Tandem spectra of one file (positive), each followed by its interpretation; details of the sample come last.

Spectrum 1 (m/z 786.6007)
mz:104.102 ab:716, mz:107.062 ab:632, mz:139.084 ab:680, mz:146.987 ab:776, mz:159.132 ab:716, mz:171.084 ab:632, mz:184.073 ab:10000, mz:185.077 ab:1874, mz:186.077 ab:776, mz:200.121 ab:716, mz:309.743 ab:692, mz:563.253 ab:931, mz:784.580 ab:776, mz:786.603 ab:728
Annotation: The ion is C44H85NO8P+. Likely class: Glycerophospholipids. tR 11.6 min.

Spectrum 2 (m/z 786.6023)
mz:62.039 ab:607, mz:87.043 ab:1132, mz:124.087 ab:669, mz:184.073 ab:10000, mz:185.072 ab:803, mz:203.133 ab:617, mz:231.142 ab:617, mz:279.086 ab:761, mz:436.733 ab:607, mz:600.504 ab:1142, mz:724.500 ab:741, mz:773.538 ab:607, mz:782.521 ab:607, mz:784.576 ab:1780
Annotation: The ion is C44H85NO8P+. Likely class: Glycerophospholipids. tR 12.0 min.

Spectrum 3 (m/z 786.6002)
mz:86.098 ab:822, mz:87.041 ab:989, mz:104.106 ab:750 = C5H14NO+, mz:124.087 ab:1426, mz:146.981 ab:916, mz:184.073 ab:10000, mz:185.078 ab:1582, mz:186.076 ab:833, mz:287.201 ab:770 = C19H27O2+, mz:619.484 ab:791, mz:725.495 ab:1030, mz:783.561 ab:781, mz:784.582 ab:812, mz:786.598 ab:1904 = precursor
Annotation: The ion is C44H85NO8P+. Likely class: Glycerophospholipids. tR 11.6 min.

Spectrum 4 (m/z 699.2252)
mz:106.063 ab:7676, mz:160.042 ab:2220 = C6H10NO2S+, mz:174.052 ab:8394, mz:175.056 ab:1527, mz:191.082 ab:1836 = C10H11N2O2+, mz:192.047 ab:6943 = C10H10NOS+, mz:226.124 ab:1810 = C15H16NO+, mz:262.094 ab:1104, mz:284.177 ab:1578, mz:305.097 ab:1296, mz:350.117 ab:10000, mz:351.119 ab:1450, mz:354.175 ab:1078, mz:624.381 ab:1066
Annotation: The ion is C32H39N6O8S2+. Likely class: Lactams. tR 3.1 min.

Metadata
Sample origin: Homo sapiens
MS platform: maXis
Sample metadata: clinical group: non-cystic fibrosis; time: day -71; method: maXis; material: sputum
Data set: Rapid Response non-CF1
